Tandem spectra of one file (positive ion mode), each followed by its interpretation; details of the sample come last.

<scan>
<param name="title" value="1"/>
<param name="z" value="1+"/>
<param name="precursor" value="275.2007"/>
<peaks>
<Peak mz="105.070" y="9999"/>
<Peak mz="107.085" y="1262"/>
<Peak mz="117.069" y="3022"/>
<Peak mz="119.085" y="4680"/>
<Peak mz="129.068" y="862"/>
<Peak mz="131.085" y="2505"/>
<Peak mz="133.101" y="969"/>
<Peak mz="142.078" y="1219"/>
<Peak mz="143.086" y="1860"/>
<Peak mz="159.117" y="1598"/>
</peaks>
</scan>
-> Ion formula C18H27O2+; adduct and structure open. RT 9.4 min.

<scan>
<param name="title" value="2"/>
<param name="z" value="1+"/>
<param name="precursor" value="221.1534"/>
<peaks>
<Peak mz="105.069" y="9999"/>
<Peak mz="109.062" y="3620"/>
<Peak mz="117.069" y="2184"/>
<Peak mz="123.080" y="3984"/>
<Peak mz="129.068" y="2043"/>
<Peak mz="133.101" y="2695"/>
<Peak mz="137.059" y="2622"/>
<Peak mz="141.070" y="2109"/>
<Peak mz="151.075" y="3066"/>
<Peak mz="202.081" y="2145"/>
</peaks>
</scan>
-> Ion formula C14H21O2+; adduct and structure open. RT 9.5 min.

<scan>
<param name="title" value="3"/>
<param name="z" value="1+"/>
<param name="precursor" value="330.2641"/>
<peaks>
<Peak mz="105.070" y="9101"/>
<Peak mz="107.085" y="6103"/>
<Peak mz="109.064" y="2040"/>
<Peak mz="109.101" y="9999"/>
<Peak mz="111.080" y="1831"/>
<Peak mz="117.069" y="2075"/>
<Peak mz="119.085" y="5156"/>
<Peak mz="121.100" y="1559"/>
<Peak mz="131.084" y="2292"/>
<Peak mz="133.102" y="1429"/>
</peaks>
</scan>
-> C18H36NO4+; most likely C18H32O4 as [M+NH4]+. No structure assigned. RT 9.5 min.

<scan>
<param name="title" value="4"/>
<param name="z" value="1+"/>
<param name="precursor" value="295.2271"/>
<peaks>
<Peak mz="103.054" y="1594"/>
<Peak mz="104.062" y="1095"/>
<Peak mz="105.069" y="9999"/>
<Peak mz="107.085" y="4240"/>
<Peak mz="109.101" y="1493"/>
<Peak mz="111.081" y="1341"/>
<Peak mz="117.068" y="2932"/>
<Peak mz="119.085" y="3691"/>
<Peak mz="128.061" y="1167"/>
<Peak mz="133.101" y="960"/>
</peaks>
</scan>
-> C18H31O3+; most likely C18H30O3 as [M+H]+. No structure assigned. RT 9.6 min.

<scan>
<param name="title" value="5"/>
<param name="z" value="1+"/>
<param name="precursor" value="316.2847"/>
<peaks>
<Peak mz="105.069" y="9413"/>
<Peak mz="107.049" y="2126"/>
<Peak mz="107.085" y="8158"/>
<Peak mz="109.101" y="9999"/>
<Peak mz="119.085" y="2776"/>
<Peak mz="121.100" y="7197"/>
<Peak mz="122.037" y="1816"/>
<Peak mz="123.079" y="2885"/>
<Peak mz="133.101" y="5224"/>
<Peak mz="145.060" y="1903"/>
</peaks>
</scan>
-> Ion formula C18H38NO3+; adduct and structure open. RT 9.6 min.

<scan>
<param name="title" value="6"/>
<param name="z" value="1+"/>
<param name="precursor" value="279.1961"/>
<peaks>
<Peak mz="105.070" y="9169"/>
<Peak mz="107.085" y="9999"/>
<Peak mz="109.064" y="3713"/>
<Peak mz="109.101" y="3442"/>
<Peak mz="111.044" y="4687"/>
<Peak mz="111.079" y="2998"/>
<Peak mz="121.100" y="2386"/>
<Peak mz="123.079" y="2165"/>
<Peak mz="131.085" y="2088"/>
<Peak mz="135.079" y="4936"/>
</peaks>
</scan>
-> Ion formula C17H27O3+; adduct and structure open. RT 9.7 min.

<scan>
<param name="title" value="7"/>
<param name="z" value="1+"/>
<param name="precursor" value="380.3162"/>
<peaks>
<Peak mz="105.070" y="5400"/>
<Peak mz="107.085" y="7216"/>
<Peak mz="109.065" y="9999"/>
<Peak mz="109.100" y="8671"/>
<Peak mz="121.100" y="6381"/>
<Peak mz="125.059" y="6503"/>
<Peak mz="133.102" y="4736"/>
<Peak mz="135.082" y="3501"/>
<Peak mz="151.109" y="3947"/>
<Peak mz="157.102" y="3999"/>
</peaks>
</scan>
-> Ion formula C23H42NO3+; adduct and structure open. RT 9.8 min.

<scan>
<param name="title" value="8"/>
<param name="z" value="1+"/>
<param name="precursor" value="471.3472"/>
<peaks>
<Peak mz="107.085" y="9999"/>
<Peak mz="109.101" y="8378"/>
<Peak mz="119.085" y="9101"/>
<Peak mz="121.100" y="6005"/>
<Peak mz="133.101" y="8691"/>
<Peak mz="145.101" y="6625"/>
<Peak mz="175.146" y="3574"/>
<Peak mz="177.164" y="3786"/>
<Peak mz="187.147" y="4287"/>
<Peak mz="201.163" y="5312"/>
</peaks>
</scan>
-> Ion formula C30H47O4+; adduct and structure open. RT 9.9 min.

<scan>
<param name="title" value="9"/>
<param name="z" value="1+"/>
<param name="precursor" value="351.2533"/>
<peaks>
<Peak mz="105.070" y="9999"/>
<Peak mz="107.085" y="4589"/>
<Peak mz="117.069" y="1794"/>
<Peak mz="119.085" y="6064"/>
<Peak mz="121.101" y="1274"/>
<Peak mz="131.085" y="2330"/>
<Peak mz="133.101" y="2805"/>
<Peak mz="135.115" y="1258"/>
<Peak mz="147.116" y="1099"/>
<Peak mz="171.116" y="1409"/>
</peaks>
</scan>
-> C21H35O4+; most likely C21H34O4 as [M+H]+. No structure assigned. RT 10.0 min.

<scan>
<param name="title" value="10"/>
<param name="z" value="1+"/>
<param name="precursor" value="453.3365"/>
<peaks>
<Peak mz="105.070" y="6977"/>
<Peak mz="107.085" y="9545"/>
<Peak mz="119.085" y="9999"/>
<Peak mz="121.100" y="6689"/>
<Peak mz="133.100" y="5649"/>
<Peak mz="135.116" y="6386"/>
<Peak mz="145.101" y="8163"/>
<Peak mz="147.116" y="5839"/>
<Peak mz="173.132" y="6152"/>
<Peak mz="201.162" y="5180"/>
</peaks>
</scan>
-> Ion formula C30H45O3+; adduct and structure open. RT 10.0 min.

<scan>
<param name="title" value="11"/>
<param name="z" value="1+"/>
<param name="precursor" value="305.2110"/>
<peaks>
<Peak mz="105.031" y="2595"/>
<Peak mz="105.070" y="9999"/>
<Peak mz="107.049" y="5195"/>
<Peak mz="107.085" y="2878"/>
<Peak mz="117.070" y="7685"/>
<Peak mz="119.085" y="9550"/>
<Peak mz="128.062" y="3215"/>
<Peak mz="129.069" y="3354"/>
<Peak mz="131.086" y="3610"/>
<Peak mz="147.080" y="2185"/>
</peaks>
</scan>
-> Ion formula C19H29O3+; adduct and structure open. RT 10.1 min.

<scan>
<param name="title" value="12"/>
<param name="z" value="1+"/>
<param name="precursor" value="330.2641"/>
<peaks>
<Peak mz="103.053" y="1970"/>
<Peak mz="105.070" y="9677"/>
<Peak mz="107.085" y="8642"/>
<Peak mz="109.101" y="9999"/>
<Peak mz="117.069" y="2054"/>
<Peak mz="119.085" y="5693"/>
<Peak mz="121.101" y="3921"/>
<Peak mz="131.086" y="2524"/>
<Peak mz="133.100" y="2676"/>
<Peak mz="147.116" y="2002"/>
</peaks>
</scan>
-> C18H36NO4+; most likely C18H32O4 as [M+NH4]+. No structure assigned. RT 10.1 min.

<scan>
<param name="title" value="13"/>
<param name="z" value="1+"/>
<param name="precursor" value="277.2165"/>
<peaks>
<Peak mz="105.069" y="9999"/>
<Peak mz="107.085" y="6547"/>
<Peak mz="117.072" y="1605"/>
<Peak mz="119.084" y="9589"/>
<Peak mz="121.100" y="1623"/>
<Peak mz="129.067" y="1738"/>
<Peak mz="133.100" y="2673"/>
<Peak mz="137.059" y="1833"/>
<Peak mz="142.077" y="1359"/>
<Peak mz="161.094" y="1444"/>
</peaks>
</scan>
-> Ion formula C18H29O2+; adduct and structure open. RT 10.1 min.

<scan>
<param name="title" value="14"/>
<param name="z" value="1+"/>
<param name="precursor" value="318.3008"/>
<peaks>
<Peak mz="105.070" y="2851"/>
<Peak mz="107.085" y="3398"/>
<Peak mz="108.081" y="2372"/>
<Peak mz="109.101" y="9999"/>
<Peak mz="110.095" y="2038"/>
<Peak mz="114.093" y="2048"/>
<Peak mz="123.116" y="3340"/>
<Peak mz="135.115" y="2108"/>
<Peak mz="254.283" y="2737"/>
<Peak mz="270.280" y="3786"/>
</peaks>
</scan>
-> Ion formula C18H40NO3+; adduct and structure open. RT 10.2 min.

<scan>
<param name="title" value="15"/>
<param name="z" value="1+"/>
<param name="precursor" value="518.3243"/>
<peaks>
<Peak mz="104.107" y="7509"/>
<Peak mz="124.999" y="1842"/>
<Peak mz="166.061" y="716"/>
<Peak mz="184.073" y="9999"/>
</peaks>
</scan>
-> LPC 18:3, C26H48NO7P, [M+H]+; lysophosphatidylcholine by its class-specific fragments. RT 10.5 min.

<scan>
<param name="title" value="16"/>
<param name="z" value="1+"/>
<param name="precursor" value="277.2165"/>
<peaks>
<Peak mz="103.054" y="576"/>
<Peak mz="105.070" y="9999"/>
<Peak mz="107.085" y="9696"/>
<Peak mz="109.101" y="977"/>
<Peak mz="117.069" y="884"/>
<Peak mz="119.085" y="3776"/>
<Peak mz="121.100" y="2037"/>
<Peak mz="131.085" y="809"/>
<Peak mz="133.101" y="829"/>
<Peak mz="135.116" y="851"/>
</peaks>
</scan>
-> Ion formula C18H29O2+; adduct and structure open. RT 10.6 min.

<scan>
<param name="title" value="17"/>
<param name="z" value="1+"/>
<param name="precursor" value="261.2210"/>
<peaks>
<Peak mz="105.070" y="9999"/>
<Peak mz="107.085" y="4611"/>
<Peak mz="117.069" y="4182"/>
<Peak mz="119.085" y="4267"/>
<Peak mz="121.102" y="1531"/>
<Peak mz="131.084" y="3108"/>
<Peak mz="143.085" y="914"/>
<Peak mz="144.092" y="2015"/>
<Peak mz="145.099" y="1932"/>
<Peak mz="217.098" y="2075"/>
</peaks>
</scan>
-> Ion formula C18H29O+; adduct and structure open. RT 10.6 min.

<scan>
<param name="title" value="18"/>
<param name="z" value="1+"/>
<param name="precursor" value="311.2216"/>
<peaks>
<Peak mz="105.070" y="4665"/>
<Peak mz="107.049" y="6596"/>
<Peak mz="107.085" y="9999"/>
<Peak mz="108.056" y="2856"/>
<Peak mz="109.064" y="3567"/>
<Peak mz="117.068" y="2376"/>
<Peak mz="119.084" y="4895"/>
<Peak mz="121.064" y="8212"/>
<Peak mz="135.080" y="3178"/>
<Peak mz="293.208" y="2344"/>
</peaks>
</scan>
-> Ion formula C18H31O4+; adduct and structure open. RT 10.8 min.

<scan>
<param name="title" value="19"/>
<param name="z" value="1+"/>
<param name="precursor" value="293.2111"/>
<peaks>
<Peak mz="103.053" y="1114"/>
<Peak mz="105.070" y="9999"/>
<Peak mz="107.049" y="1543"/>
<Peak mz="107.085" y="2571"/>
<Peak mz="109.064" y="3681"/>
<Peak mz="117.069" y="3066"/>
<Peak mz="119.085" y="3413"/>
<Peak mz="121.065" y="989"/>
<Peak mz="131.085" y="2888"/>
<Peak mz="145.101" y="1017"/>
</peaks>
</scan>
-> Ion formula C18H29O3+; adduct and structure open. RT 10.9 min.

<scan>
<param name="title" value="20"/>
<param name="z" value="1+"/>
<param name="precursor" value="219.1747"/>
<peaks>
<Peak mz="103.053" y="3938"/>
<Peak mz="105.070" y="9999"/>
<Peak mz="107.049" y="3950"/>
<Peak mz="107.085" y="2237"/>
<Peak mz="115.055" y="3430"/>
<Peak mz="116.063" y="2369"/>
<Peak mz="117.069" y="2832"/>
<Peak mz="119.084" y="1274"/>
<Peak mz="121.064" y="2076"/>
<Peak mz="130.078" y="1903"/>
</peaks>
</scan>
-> Ion formula C15H23O+; adduct and structure open. RT 10.9 min.

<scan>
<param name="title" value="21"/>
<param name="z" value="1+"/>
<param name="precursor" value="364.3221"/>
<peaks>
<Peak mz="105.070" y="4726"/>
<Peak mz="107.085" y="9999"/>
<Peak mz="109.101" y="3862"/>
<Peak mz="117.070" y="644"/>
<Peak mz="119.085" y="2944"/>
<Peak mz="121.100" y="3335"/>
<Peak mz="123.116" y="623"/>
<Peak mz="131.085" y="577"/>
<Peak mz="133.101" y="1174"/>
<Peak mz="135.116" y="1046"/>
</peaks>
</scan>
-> C23H42NO2+; most likely C23H42NO2 as [M]+. No structure assigned. RT 11.1 min.

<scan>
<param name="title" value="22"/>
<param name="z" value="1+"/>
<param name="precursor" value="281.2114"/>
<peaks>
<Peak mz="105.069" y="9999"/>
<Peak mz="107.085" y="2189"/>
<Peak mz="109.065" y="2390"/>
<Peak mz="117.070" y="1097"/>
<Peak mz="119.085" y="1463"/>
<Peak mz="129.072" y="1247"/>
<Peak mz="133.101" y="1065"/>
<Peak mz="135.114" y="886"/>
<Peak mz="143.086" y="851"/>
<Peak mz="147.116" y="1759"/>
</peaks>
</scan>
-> Ion formula C17H29O3+; adduct and structure open. RT 11.3 min.

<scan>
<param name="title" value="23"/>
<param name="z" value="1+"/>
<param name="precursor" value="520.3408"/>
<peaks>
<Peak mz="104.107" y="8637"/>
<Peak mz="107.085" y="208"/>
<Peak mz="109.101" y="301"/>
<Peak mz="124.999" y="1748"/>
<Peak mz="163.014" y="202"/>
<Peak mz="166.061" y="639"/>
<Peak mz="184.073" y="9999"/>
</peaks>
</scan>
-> lysophosphatidylcholine; LPC 18:2; C26H50NO7P; [M+H]+. RT 11.3 min.

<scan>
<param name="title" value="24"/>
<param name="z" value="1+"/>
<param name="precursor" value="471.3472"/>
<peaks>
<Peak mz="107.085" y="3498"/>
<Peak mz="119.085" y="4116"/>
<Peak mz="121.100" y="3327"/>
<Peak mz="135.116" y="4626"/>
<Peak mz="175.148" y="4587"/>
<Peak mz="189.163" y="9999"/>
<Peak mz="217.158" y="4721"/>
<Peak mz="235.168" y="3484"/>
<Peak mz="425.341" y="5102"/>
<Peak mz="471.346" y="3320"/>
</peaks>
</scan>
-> Level 3: C30H46O4 | [M+H]+ | enoxolone or isomer | CC1(C(=O)O)CCC2(C)CCC3(C)C(=CC(=O)C4C5(C)CCC(O)C(C)(C)C5CCC43C)C2C1 The spectrum does not separate it from CC1(C(=O)O)CCC2(C)CCC3(C)C(=C2C1)CC(=O)C1C2(C)CCC(O)C(C)(C)C2CCC13C. RT 11.4 min.

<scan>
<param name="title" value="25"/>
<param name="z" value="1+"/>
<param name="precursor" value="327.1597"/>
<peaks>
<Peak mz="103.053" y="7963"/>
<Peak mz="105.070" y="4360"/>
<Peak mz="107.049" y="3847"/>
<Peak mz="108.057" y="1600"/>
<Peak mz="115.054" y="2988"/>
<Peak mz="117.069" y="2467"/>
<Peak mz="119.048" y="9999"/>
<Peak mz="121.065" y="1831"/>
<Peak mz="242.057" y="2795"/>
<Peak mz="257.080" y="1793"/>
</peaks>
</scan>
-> Ion formula C20H23O4+; adduct and structure open. RT 11.4 min.

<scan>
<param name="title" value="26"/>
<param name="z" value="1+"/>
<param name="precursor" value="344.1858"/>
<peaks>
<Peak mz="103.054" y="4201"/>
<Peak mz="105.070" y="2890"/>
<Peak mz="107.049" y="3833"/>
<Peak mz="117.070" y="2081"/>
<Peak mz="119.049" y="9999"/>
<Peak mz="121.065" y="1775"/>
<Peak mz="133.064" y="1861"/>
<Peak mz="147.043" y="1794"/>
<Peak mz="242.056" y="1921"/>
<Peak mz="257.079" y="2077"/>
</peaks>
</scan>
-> Ion formula C20H26NO4+; adduct and structure open. RT 11.4 min.

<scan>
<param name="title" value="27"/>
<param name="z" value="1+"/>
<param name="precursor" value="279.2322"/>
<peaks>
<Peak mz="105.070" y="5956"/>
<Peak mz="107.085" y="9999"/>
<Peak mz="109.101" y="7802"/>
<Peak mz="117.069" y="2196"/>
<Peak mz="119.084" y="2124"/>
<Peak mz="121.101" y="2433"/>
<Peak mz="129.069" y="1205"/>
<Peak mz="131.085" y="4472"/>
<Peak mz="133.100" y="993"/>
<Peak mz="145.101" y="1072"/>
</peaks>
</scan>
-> Ion formula C18H31O2+; adduct and structure open. RT 11.4 min.

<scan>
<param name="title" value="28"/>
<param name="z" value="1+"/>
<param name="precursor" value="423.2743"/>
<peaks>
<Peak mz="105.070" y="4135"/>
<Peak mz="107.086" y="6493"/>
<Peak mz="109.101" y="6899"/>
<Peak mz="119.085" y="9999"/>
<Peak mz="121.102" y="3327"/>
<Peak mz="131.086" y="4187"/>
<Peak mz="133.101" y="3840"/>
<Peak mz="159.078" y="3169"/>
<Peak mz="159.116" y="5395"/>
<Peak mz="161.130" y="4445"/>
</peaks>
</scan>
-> Ion formula C24H39O6+; adduct and structure open. RT 11.5 min.

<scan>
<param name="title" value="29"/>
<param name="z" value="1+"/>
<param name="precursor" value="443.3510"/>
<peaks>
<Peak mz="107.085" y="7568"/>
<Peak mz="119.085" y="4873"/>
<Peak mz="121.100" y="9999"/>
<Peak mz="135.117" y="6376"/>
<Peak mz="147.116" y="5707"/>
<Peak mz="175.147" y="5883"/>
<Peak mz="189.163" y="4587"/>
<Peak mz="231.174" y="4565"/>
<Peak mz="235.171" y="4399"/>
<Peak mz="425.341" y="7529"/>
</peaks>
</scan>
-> Ion formula C29H47O3+; adduct and structure open. RT 11.6 min.

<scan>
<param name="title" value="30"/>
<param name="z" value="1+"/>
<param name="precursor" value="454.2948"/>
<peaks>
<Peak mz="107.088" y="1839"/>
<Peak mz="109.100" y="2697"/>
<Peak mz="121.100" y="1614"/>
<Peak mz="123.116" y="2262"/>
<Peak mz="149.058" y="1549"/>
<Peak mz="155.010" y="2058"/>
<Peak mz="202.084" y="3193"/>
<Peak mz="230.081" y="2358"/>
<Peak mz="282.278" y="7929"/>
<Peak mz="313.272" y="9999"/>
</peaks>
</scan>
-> lysophosphatidylethanolamine; LPE 16:0; C21H44NO7P; [M+H]+. RT 11.8 min.

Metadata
Source: Oldenlandia diffusa
MS platform: 6545 Q-TOF LC/MS
Study design: Herbal medicine extract of Oldenlandia diffusa (BHSSC) was prepared with 50% ethanol and profiled by LC-Q-TOF in positive ion mode. Five replicate data-dependent acquisition runs are provided with no comparison groups.
Preparation in this study: 50% ethanol extract; LC-Q-TOF (Agilent 6545), positive ion mode, data-dependent acquisition.
Material: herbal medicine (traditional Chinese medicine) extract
Extract: 50% ethanol
Project: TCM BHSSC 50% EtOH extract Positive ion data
